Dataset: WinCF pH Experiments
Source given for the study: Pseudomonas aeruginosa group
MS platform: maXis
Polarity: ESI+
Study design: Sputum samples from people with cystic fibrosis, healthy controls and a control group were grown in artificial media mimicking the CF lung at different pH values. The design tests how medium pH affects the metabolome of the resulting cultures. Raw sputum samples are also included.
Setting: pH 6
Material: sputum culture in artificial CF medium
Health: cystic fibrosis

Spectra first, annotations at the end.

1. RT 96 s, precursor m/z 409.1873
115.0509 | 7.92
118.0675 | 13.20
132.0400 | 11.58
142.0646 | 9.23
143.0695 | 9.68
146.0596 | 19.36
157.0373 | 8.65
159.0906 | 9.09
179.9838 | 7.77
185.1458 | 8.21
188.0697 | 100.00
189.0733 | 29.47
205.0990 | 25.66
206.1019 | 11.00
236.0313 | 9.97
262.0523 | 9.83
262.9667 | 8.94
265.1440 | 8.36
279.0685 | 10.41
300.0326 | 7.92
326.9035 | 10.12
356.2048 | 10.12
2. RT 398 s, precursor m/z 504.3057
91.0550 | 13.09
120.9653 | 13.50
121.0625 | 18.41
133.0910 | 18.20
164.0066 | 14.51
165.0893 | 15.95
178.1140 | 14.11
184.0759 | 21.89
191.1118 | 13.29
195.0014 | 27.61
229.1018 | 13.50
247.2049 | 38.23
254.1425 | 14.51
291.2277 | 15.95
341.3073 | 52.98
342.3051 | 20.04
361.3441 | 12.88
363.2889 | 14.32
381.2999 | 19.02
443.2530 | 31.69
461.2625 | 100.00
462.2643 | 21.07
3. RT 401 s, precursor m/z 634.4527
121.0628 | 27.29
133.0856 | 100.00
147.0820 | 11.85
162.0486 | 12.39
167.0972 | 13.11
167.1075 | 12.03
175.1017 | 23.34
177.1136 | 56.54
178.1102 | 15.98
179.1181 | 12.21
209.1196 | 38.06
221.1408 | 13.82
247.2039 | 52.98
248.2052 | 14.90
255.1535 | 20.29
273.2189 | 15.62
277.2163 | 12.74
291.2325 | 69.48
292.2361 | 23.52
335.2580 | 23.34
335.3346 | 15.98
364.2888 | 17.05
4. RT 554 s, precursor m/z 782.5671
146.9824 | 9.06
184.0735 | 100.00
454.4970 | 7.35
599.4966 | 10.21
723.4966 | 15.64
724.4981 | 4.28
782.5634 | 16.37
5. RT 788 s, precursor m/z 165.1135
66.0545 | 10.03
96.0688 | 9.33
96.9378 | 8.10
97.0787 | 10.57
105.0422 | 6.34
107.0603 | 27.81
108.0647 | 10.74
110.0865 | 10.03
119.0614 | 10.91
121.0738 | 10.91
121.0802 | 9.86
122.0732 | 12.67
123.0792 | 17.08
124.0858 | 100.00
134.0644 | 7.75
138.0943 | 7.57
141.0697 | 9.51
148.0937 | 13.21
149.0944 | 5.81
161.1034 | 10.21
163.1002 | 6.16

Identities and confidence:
1 (409.1873): Ion formula C22H25N4O4+; adduct and structure open. Confidence 1.00.
Fragment ions: 115.0509: C4H7N2O2+ | 132.0400: C3H6N3O3+ | 142.0646: C10H8N+ | 143.0695: C7H11O3+ | 146.0596: C9H8NO+ | 159.0906: C10H11N2+ | 188.0697: C11H10NO2+
Chance of each structure for C11H12N2O2 [2M+H]+: Tryptophan, NC(Cc1c[nH]c2ccccc12)C(=O)O: 30% | Isotryptophan, NC(Cc1cc2ccccc2[nH]1)C(=O)O: 4% | 2-amino-3-(1H-indol-4-yl)propanoic acid, NC(Cc1cccc2[nH]ccc12)C(=O)O: 3% | other: 63%
2 (504.3057): Ion formula C23H48NNaO7P+; adduct and structure open. Likely class: Glycerophospholipids. Confidence 0.95.
Fragment ions: 91.0550: C7H7+ | 121.0625: C6H10NaO+ | 165.0893: C8H14NaO2+ | 184.0759: C12H10NO+ | 195.0014: C3H9NaO6P+ | 247.2049: C17H27O+ | 291.2277: C17H32NaO2+ | 443.2530: C21H41NaO6P+ | 461.2625: C21H43NaO7P+
3 (634.4527): Ion formula C33H64NO10+; adduct and structure open.
Fragment ions: 133.0856: C6H13O3+ | 167.1075: C10H15O2+ | 177.1136: C11H15NO+• | 209.1196: C15H15N+• | 221.1408: C13H19NO2+• | 247.2039: C17H27O+ | 277.2163: C18H29O2+ | 291.2325: C19H31O2+ | 335.2580: C21H35O3+
4 (782.5671): Ion formula C42H82NNaO8P+; adduct and structure open. Likely class: Glycerophospholipids. Confidence 0.97.
Fragment ions: 146.9824: C2H5NaO4P+ | 454.4970: C30H64NO+ | 723.4966: C39H73NaO8P+ | 782.5634: C42H82NNaO8P+ precursor
5 (165.1135): Ion formula C8H13N4+; adduct and structure open.
Fragment ions: 107.0603: C6H7N2+ | 123.0792: C6H9N3+• | 124.0858: C6H10N3+
